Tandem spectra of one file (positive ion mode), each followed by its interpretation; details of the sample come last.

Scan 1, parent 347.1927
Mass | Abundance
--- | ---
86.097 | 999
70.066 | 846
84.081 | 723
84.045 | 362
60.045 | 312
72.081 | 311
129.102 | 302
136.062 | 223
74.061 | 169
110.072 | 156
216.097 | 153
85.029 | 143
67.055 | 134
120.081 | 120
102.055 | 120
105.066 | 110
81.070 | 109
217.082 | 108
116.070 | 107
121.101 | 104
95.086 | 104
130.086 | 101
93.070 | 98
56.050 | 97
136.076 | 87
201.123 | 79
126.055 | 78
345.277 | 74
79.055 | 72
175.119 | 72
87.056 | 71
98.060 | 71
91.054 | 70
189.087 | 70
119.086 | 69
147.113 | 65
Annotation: Likely formula C14H26N4O6 ([M+H]+, ion C14H27N4O6+). Estimated probability 0.91. Retention time: 1.0 min.

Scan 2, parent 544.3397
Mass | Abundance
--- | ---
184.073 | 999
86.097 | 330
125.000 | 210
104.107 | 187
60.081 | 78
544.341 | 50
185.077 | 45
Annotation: Ion formula C26H52NNaO7P+; adduct and structure open. Likely class: Glycerophospholipids. Another ion of the same compound would help confirm this. Estimated probability 0.91. Retention time: 2.9 min.

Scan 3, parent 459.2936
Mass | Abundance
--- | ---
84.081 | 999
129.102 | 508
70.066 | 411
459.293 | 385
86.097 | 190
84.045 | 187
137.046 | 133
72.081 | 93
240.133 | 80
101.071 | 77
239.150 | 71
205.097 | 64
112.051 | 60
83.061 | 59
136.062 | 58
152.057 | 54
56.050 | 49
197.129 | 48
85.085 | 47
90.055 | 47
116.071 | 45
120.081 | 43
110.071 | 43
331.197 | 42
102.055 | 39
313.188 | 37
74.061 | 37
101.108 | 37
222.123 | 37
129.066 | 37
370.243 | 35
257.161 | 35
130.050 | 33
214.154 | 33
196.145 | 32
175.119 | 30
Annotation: Likely formula C20H38N6O6 ([M+H]+, ion C20H39N6O6+). Estimated probability 0.97. Retention time: 0.5 min.
Ranked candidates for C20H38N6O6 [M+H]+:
CC(C)CC(NC(=O)C(CCC(N)=O)NC(=O)C(N)CCCCN)C(=O)NC(C)C(=O)O (in silico): 11%
CCC(C)C(NC(=O)C(CCC(N)=O)NC(=O)C(N)CCCCN)C(=O)NC(C)C(=O)O (in silico): 4%
not listed: 85%

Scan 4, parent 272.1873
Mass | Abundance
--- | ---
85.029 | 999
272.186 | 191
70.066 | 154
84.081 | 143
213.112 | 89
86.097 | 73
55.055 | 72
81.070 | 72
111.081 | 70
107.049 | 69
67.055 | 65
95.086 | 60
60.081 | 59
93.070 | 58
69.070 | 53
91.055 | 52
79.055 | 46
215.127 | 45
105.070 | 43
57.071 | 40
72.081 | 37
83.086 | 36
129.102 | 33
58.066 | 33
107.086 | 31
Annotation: Main product ions: 85.029 C4H5O2+, 84.081 C5H10N+, 70.066 C4H8N+. acylcarnitine; CAR 7:1; C14H25NO4; [M+H]+. Double-bond position and branching are not determined. Retention time: 2.4 min.

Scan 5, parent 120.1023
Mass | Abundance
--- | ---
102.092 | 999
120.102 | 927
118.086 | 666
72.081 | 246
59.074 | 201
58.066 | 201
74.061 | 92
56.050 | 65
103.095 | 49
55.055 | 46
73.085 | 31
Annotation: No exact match. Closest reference: Serine betaine, C[N+](C)(C)C(CO)C(=O)O ([M]+ 148.0968), shifted by -27.9949 (-CO). Ion formula C5H14NO2+. Treat the relationship as a lead only. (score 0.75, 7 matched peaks). Retention time: 0.3 min.

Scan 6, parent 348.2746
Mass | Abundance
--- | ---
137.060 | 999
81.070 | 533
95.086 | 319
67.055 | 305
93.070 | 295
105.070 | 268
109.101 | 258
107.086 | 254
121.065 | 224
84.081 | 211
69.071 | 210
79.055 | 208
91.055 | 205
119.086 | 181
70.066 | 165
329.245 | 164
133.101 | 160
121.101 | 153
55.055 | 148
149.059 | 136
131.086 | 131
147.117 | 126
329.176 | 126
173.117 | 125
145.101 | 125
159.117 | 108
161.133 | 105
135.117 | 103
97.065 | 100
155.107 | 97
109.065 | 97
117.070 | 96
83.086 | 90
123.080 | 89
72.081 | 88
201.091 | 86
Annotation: Assigned ions: 137.060 C8H9O2+, 105.070 C8H9+, 95.086 C7H11+, 93.070 C7H9+, 81.070 C6H9+, 67.055 C5H7+. Ion formula C18H38NO5+; adduct and structure open. Likely class: Fatty Acyls. Estimated probability 0.99. Retention time: 2.6 min.

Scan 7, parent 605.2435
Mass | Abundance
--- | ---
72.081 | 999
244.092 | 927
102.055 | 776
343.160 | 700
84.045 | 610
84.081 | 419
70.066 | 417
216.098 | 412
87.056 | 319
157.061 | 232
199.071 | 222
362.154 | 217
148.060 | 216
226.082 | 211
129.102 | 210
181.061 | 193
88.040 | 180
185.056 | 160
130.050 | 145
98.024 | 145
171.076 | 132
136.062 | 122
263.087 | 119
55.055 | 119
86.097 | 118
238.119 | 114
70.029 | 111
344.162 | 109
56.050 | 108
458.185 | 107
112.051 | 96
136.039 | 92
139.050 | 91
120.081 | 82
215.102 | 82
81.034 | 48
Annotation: Assigned ions: 102.055 C4H8NO2+, 72.081 C4H10N+. Likely formula C23H36N6O13 ([M+H]+, ion C23H37N6O13+). Estimated probability 0.97. Retention time: 0.6 min.
Ranked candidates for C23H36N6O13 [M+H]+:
CC(C)C(NC(=O)C(CCC(=O)O)NC(=O)C(N)CC(N)=O)C(=O)NC(CC(=O)O)C(=O)NC(CCC(=O)O)C(=O)O (in silico): 17%
CC(C)C(NC(=O)C(CCC(=O)O)NC(=O)C(N)CC(N)=O)C(=O)NC(CCC(=O)O)C(=O)NC(CC(=O)O)C(=O)O (in silico): 4%
not listed: 79%

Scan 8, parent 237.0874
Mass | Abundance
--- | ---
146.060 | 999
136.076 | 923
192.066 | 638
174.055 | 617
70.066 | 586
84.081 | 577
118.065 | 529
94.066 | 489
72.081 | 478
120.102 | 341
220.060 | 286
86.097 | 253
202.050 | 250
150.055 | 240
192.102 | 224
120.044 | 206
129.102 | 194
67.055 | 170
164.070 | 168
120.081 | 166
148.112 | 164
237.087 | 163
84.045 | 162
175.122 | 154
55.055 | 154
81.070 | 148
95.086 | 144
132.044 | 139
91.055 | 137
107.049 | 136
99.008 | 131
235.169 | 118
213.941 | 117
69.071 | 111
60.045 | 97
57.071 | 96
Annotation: The precursor loses CH3NO (formamide (or NH3 + CO)) to 192.066. Tentative: Formylkynurenine (C11H12N2O4, [M+H]+), NC(CC(=O)c1ccccc1NC=O)C(=O)O, or a close isomer. Class: Organic oxygen compounds > Organooxygen compounds. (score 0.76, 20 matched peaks). Retention time: 0.7 min.

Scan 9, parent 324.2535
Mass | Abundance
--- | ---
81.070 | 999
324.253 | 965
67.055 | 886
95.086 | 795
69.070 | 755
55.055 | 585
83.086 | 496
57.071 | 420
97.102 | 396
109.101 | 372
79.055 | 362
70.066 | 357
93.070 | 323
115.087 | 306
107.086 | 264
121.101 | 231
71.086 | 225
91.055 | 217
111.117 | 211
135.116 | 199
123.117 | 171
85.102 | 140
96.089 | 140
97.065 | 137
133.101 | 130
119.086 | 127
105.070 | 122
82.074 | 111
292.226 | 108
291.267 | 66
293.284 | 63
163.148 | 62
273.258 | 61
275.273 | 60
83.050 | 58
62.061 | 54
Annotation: Ion formula C19H34NO3+; adduct and structure open. Estimated probability 0.95. Retention time: 0.1 min.

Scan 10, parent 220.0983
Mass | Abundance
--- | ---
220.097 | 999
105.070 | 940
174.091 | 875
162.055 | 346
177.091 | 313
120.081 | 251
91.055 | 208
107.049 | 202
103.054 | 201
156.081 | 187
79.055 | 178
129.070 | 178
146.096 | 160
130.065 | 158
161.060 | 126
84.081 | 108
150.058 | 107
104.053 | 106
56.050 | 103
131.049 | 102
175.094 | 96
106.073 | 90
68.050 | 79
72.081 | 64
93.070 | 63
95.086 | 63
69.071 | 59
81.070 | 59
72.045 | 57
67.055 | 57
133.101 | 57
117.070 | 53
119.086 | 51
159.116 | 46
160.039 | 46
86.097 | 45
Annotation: Assigned ions: 177.091 C11H13O2+, 174.091 C11H12NO+, 162.055 C9H8NO2+, 120.081 C8H10N+, 105.070 C8H9+, 91.055 C7H7+. Ion formula C12H14NO3+; adduct and structure open. Likely class: Carboxylic acids and derivatives. Estimated probability 0.99. Retention time: 2.4 min.

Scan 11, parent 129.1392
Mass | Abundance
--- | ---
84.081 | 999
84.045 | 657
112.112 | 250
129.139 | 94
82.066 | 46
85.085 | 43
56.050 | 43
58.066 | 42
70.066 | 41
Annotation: Ion formula C7H17N2+; adduct and structure open. May be an in-source fragment. Estimated probability 1.00. Retention time: 0.3 min.

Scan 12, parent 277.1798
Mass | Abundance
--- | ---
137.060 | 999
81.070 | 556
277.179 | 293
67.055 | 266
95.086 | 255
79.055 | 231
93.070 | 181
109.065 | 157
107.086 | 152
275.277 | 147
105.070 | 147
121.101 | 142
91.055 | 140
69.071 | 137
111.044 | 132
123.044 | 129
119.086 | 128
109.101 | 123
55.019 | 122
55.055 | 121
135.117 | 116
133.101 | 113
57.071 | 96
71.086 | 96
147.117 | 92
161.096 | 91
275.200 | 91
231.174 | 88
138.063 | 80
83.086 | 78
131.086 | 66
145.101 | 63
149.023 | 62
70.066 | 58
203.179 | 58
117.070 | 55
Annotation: Ion formula C17H25O3+; adduct and structure open. Estimated probability 1.00. Retention time: 2.7 min.

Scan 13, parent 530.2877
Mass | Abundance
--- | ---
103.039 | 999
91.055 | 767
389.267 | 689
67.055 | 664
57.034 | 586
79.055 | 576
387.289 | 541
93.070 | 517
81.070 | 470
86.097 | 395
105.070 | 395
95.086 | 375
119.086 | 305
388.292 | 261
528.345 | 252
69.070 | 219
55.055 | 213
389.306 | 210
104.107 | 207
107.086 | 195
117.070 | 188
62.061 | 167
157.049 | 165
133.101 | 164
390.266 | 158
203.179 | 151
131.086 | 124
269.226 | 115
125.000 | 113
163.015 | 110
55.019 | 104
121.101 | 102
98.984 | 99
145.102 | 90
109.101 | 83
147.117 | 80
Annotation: Ion formula C26H45NO8P+; adduct and structure open. Likely class: Glycerophospholipids. Estimated probability 0.92. Retention time: 2.9 min.

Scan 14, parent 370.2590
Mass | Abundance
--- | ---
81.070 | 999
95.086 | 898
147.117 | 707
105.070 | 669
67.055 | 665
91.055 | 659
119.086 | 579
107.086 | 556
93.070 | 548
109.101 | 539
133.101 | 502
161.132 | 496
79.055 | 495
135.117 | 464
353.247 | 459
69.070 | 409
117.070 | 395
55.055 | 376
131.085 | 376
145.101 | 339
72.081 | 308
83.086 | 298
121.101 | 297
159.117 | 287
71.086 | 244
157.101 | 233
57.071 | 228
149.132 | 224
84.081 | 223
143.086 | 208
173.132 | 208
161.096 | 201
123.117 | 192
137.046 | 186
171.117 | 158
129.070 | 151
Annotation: Ion formula C20H36NO5+; adduct and structure open. Estimated probability 1.00. Retention time: 2.7 min.

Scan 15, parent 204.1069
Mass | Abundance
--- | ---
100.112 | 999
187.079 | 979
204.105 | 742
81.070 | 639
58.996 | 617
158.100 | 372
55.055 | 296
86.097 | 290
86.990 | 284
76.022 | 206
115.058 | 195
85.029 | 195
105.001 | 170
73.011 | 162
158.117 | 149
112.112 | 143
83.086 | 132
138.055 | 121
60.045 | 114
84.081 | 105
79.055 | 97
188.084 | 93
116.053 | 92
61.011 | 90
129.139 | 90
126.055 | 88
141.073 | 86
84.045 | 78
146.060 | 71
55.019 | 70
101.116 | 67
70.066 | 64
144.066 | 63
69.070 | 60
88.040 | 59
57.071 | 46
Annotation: Likely formula C9H17NO2S ([M+H]+, ion C9H18NO2S+). Likely class: Carboxylic acids and derivatives. Estimated probability 0.97. Retention time: 2.4 min.
Ranked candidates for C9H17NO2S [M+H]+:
2-pentyl-1,3-thiazolidine-4-carboxylic acid, CCCCCC1NC(C(=O)O)CS1: 37%
2-pentan-2-yl-1,3-thiazolidine-4-carboxylic acid, CCCC(C)C1NC(C(=O)O)CS1: 6%
CC(C)CCC1NC(C(=O)O)CS1 (in silico): 3%
not listed: 54%

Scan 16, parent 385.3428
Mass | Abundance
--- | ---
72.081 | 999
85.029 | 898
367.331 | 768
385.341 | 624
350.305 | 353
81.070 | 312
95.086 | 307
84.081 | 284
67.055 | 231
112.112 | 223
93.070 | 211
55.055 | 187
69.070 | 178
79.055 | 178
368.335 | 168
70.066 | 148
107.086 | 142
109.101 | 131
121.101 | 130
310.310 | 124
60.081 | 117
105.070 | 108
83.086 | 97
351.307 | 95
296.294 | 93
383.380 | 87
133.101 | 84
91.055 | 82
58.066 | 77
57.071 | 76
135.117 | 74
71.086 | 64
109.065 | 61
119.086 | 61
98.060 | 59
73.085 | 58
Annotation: Fragment formulas: 85.029 C4H5O2+, 72.081 C4H10N+. Likely formula C22H44N2O3 ([M+H]+, ion C22H45N2O3+). Likely class: Fatty Acyls. Estimated probability 0.94. Retention time: 2.7 min.

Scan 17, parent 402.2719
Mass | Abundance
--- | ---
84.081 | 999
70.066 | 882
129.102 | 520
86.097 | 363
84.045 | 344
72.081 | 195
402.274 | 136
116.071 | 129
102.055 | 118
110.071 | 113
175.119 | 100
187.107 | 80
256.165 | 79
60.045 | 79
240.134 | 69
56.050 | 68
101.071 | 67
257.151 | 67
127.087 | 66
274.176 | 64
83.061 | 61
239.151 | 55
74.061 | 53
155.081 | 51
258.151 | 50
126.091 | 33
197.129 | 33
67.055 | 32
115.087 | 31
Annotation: Likely formula C18H35N5O5 ([M+H]+, ion C18H36N5O5+). Likely class: Polypeptides. Estimated probability 0.95. Retention time: 1.6 min.

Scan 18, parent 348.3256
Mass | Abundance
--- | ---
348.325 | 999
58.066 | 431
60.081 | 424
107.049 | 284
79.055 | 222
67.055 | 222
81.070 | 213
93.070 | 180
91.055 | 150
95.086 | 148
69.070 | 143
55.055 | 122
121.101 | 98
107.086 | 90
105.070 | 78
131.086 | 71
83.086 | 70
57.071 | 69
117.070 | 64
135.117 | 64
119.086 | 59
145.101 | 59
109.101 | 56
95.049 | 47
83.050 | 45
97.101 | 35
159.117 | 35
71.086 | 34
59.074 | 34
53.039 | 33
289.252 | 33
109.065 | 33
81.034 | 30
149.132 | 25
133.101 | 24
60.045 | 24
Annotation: Level 4: C23H42NO+. Retention time: 3.0 min.

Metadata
Species: Mus musculus
Mass spectrometer: Q Exactive Plus
This injection: material: large intestine tissue; intestine segment position: A; treatment: vehicle; time: 10 days of treatment; health: acute Chagas disease (T. cruzi infected)
Data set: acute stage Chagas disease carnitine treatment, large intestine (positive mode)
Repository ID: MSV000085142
